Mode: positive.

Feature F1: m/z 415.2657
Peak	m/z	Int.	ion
1	86.0963	1.00	C5H12N+
2	115.0860	0.06	C5H11N2O+
3	130.0863	0.17	C6H12NO2+
4	156.1127	0.31	C7H14N3O+
5	158.8542	0.04
6	172.1077	0.50	C7H14N3O2+
7	219.0173	0.17
8	237.0283	0.16
9	244.0535	0.04
10	285.1229	0.05
11	285.1903	0.30
12	328.0756	0.12
13	346.0869	0.06
14	415.2664	0.56	C18H35N6O5+ (precursor)
Call: Likely formula C18H34N6O5 ([M+H]+, ion C18H35N6O5+). Class: Polypeptides. Retention 4.0 min.

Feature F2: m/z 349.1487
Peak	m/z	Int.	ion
1	57.0701	0.14	C4H9+
2	69.0335	0.60	C4H5O+
3	71.0492	0.04	C4H7O+
4	81.0334	0.27	C5H5O+
5	81.0698	0.29	C6H9+
6	83.0854	0.30	C6H11+
7	85.0284	0.43	C4H5O2+
8	87.0075	0.14	C3H3O3+
9	93.0697	0.08	C7H9+
10	95.0855	0.19	C7H11+
11	97.0283	0.35	C5H5O2+
12	97.0647	0.07	C6H9O+
13	99.0439	0.21	C5H7O2+
14	99.0803	0.10	C6H11O+
15	103.0389	0.07	C4H7O3+
16	105.0179	0.14	C3H5O4+
17	107.0854	0.09	C8H11+
18	109.0283	0.40	C6H5O2+
19	109.0647	0.13	C7H9O+
20	111.0442	0.04	C6H7O2+
21	111.0804	0.06	C7H11O+
22	115.0388	0.09	C5H7O3+
23	119.0853	0.12	C9H11+
24	123.0804	0.11	C8H11O+
25	127.0389	1.00	C6H7O3+
26	137.0955	0.06	C9H13O+
27	145.0492	0.07	C6H9O4+
28	145.1011	0.07	C11H13+
29	147.0799	0.22	C10H11O+
30	149.0960	0.13	C10H13O+
31	151.0752	0.11	C9H11O2+ (loss of C6H14O7)
32	165.0906	0.24	C10H13O2+ (loss of C5H12O7)
33	167.1068	0.08	C10H15O2+ (loss of C5H10O7)
34	183.1022	0.09	C10H15O3+ (loss of C5H10O6)
35	191.1060	0.17	C12H15O2+ (loss of C3H10O7)
36	231.0495	0.51	C9H11O7+ (loss of C6H14O2)
Call: Likely formula C15H24O9 ([M+H]+, ion C15H25O9+). Retention 4.1 min.
Candidates for C15H24O9 [M+H]+, with the chance of each: CCC=CCCOC1OC(COC(=O)CC(=O)O)C(O)C(O)C1O (0.47) | not listed (0.53)

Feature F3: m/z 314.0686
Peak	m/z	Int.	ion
1	88.0392	0.13	C3H6NO2+
2	149.0053	0.24	C8H5OS+ (loss of C5H11NO5)
3	161.0595	0.08	C10H9O2+ (loss of C3H7NO4S)
4	167.0160	0.06	C8H7O2S+ (loss of C5H9NO4)
5	192.9953	0.16	C9H5O3S+ (loss of C4H11NO3)
6	209.0264	1.00	C10H9O3S+ (loss of C3H7NO3)
Call: Likely formula C13H15NO6S ([M+H]+, ion C13H16NO6S+). Retention 4.1 min.

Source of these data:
Sample origin: Nicotiana benthamiana
Instrument: Q Exactive
Run details: genotype: transient expression of PmSPS1, KOMT1 and CYP719A26; treatment: fed cinnamic acid-d6
Study: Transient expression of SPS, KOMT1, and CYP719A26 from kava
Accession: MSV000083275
